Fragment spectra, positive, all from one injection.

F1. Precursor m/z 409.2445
70.0657   6 = C4H8N+
83.0609   31 = C4H7N2+
139.1228   83 = C8H15N2+
167.1177   50 = C9H15N2O+
195.1126   100 = C10H15N2O2+
215.1387   14 = C10H19N2O3+
292.1651   5 = C15H22N3O3+
409.2439   4 = precursor
Assignment: Ion C20H33N4O5+, likely [M+H]+ of C20H32N4O5; structure open. CE 30.

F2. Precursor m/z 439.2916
70.0657   82 = C4H8N+
86.0969   3
183.1490   15 = C10H19N2O+
211.1438   6 = C11H19N2O2+
229.1544   100 = C11H21N2O3+
439.2907   22 = precursor
Assignment: Ion C22H39N4O5+, likely [M+H]+ of C22H38N4O5; structure open. Likely class: Polypeptides. CE 30.
Possible structures for C22H38N4O5 [M+H]+ (probability): 0.04 CC(C)CC(N)C(=O)N1CCCC1C(=O)N1CCCC1C(=O)NC(CC(C)C)C(=O)O | 0.04 CCC(C)C(NC(=O)C1CCCN1C(=O)C1CCCN1C(=O)C(N)CC(C)C)C(=O)O (in silico) | 0.03 CCC(C)C(N)C(=O)N1CCCC1C(=O)N1CCCC1C(=O)NC(C(=O)O)C(C)CC (in silico) | 0.03 CCC(C)C(N)C(=O)N1CCCC1C(=O)N1CCCC1C(=O)NC(CC(C)C)C(=O)O (in silico) | 0.86 not listed

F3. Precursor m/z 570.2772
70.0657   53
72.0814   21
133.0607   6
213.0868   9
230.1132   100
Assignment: Not annotated. CE 30.

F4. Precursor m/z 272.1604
56.0502   4
69.0705   17 = C5H9+
70.0657   4 = C4H8N+
86.0969   30 = C5H12N+
112.1123   100 = C7H14N+
113.0710   5 = C5H9N2O+
114.0551   5 = C5H8NO2+
142.0497   11 = C6H8NO3+
159.0762   59 = C6H11N2O3+
255.1335   34 = C12H19N2O4+ loss of NH3
272.1601   36 = precursor
Assignment: The ion is C12H22N3O4+. CE 30.

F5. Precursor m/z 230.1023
69.0341   10 = C4H5O+
70.0657   16 = C4H8N+
81.0340   10 = C5H5O+
84.0450   3
86.0605   66 = C4H8NO+
97.0288   25 = C5H5O2+
98.0604   68 = C5H8NO+
109.0286   11 = C6H5O2+
110.0603   4 = C6H8NO+
166.0860   4
176.0703   3
182.0810   35 = C9H12NO3+ loss of CH4O2
184.1161   4
194.0810   100 = C10H12NO3+ loss of 2 H2O
212.0915   37 = C10H14NO4+ loss of H2O
230.1020   17 = precursor
Assignment: The ion is C10H16NO5+. CE 30.
Possible structures for C10H17NO6 [M+H-H2O]+ (probability): 0.21 1-[(2,3,4,5-tetrahydroxyoxan-2-yl)methyl]pyrrolidin-2-one, O=C1CCCN1CC1(O)OCC(O)C(O)C1O | 0.08 O=C1CCCN1CC1(O)OC(CO)C(O)C1O (in silico) | 0.71 not listed

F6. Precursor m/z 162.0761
56.0501   15 = C3H6N+
74.0242   5 = C2H4NO2+ loss of C4H8O2
74.0606   98 = C3H8NO+ loss of C3H4O3
84.0449   3
98.0604   20 = C5H8NO+ loss of CH2O2 + H2O
102.0552   100 = C4H8NO2+ loss of C2H4O2
116.0707   7 = C5H10NO2+ loss of CH2O2
120.0655   73 = C4H10NO3+ loss of C2H2O
126.0549   3
144.0653   23 = C6H10NO3+ loss of H2O
Assignment: Ion C6H12NO4+, likely [M+H]+ of C6H11NO4; structure open. Likely class: Carboxylic acids and derivatives. CE 30.
Possible structures for C6H11NO4 [M+H]+ (probability): 0.35 N-acetyl-threonine, CC(=O)NC(C(=O)O)C(C)O | 0.65 not listed

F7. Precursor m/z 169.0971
70.0657   4
83.0609   100 = C4H7N2+ loss of C4H6O2
87.0445   47 = C4H7O2+ loss of C4H6N2
123.0918   5 = C7H11N2+ loss of CH2O2
169.0970   84 = precursor
Assignment: The ion is C8H13N2O2+. CE 30.

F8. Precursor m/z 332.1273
56.0502   20 = C3H6N+
61.0113   7 = C2H5S+
84.0449   10 = C4H6NO+
102.0553   5 = C4H8NO2+
104.0532   57 = C4H10NS+
110.0604   3
133.0318   31 = C5H9O2S+
150.0583   100 = C5H12NO2S+
155.0814   28 = C7H11N2O2+
183.0763   10 = C8H11N2O3+
221.0953   4
Assignment: The ion is C13H22N3O5S+. CE 30.

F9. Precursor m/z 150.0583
56.0502   100 = C3H6N+ loss of C2H6O2S
61.0113   45 = C2H5S+ loss of C3H7NO2
74.0242   5 = C2H4NO2+ loss of C3H8S
74.0606   10 = C3H8NO+ loss of C2H4OS
87.0268   12 = C4H7S+ loss of CH5NO2
102.0553   29 = C4H8NO2+ loss of CH4S
104.0531   97 = C4H10NS+ loss of CH2O2
133.0317   66 = C5H9O2S+ loss of NH3
150.0581   9 = precursor
Assignment: [M+H]+ of Methionine (C5H11NO2S); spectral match. S(C)CCC(N)C(=O)O. Belongs to Organic acids and derivatives / Carboxylic acids and derivatives. Possibly an in-source product of F8. CE 30.

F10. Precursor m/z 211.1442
70.0657   6 = C4H8N+
72.0814   2 = C4H10N+
84.0450   1 = C4H6NO+
85.0402   2 = C3H5N2O+
86.0969   2 = C5H12N+
98.0604   1 = C5H8NO+
113.0348   1 = C4H5N2O2+ loss of C7H14
113.1075   2 = C6H13N2+ loss of C5H6O2
137.1072   1 = C8H13N2+ loss of C3H6O2
141.1021   6 = C7H13N2O+ loss of C4H6O
149.1072   4 = C9H13N2+ loss of C2H6O2
150.1150   2 = C9H14N2+•
151.1228   1 = C9H15N2+ loss of C2H4O2
163.1228   4 = C10H15N2+ loss of CH4O2
169.0969   2 = C8H13N2O2+ loss of C3H6
183.1128   1 = C9H15N2O2+ loss of C2H4
183.1489   1 = C10H19N2O+ loss of CO
193.1335   3 = C11H17N2O+ loss of H2O
211.1439   100 = precursor
Assignment: The ion is C11H19N2O2+. Likely class: Carboxylic acids and derivatives. Possibly formed in the source. CE 30.

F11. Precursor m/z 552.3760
70.0657   100 = C4H8N+
86.0969   29 = C5H12N+
98.0603   3
126.0549   3
183.1490   30 = C10H19N2O+
211.1439   35 = C11H19N2O2+
229.1544   89 = C11H21N2O3+
324.2277   14 = C17H30N3O3+
342.2381   8 = C17H32N3O4+
439.2913   4
552.3752   79 = precursor
Assignment: Ion C28H50N5O6+, likely [M+H]+ of C28H49N5O6; structure open. Likely class: Carboxylic acids and derivatives. CE 30.
Possible structures for C28H49N5O6 [M+H]+ (probability): 0.22 CC(C)CC(N)C(=O)N1CCCC1C(=O)NC(CC(C)C)C(=O)N1CCCC1C(=O)NC(CC(C)C)C(=O)O | 0.14 CCC(C)C(N)C(=O)N1CCCC1C(=O)NC(C(=O)N1CCCC1C(=O)NC(C(=O)O)C(C)CC)C(C)CC (in silico) | 0.64 not listed

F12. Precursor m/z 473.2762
70.0658   100 = C4H8N+
120.0810   5 = C8H10N+
217.1335   17 = C13H17N2O+
229.1545   92 = C11H21N2O3+
245.1284   8 = C14H17N2O2+
473.2757   14 = precursor
Assignment: The ion is C25H37N4O5+. Likely class: Polypeptides. CE 30.

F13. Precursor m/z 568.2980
70.0658   100 = C4H8N+
72.0814   5 = C4H10N+
84.0449   8 = C4H6NO+
169.1335   67 = C9H17N2O+
195.0761   3
197.1284   17 = C10H17N2O2+
241.0817   4
328.2227   45 = C16H30N3O4+
338.1342   14 = C15H20N3O6+
409.2080   19 = C19H29N4O6+
437.2029   29 = C20H29N4O7+
550.2875   3
568.2976   6 = precursor
Assignment: Ion C26H42N5O9+, likely [M+H]+ of C26H41N5O9; structure open. Likely class: Polypeptides. CE 30.
Possible structures for C26H41N5O9 [M+H]+ (probability): 0.12 CC(C)CC(NC(=O)C(NC(=O)C1CCCN1C(=O)C(CCC(=O)O)NC(=O)C1CCC(=O)N1)C(C)C)C(=O)O (in silico) | 0.88 not listed

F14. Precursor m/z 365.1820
57.0706   7 = C4H9+
70.0657   11 = C4H8N+
110.0715   100 = C5H8N3+
116.0707   13 = C5H10NO2+
222.1235   33 = C11H16N3O2+
250.1183   18 = C12H16N3O3+
268.1289   13 = C12H18N3O4+ loss of C5H7NO
365.1816   39 = precursor
Assignment: Ion C17H25N4O5+, likely [M+H]+ of C17H24N4O5; structure open. Likely class: Carboxylic acids and derivatives. CE 30.

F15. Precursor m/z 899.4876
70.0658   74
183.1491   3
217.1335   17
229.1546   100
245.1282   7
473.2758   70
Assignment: No annotation. CE 30.

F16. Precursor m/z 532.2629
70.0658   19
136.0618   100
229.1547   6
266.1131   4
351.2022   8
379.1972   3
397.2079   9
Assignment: Unassigned. CE 30.

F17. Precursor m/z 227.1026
70.0658   42 = C4H8N+ pyrrolinium (proline/pyrrolidine immonium)
84.0449   63 = C4H6NO+ from *C1CCC(=O)N1
116.0708   100 = C5H10NO2+
181.0970   15 = C9H13N2O2+ loss of CH2O2
209.0919   10 = C10H13N2O3+ loss of H2O
227.1024   29 = precursor
Assignment: C10H14N2O4, seen as [M+H]+. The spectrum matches PyroGlu-Pro, O=C1CCC(C(=O)N2CCCC2C(=O)O)N1 (MSI level 2). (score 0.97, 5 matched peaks). CE 30.

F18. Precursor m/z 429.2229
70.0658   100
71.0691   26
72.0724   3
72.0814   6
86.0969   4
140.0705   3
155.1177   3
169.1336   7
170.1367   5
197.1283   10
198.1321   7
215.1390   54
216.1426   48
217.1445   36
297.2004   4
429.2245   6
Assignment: No annotation. CE 30.

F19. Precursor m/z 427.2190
70.0657   79 = C4H8N+
140.0705   5 = C7H10NO2+
169.1333   6 = C9H17N2O+
215.1389   100 = C10H19N2O3+
427.2187   4 = precursor
Assignment: Ion C19H31N4O7+, likely [M+H]+ of C19H30N4O7; structure open. CE 30.

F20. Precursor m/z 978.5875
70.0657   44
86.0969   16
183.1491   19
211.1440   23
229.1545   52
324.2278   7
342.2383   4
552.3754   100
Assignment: Not annotated. CE 30.

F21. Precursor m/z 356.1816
70.0657   100 = C4H8N+
72.0814   4 = C4H10N+
84.0813   8 = C5H10N+
96.0447   4 = C5H6NO+
102.0553   5 = C4H8NO2+
114.0551   13 = C5H8NO2+
130.0863   15 = C6H12NO2+
183.1127   30 = C9H15N2O2+
195.1130   7 = C10H15N2O2+
211.1076   11 = C10H15N2O3+
239.1023   31 = C11H15N2O4+
241.1182   4 = C11H17N2O4+
259.1285   21 = C11H19N2O5+ loss of C5H7NO
338.1705   5 = C16H24N3O5+ loss of H2O
356.1811   80 = precursor
Assignment: Ion C16H26N3O6+, likely [M+H]+ of C16H25N3O6; structure open. CE 30.

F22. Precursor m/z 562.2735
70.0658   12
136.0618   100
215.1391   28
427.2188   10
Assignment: Unknown. CE 30.
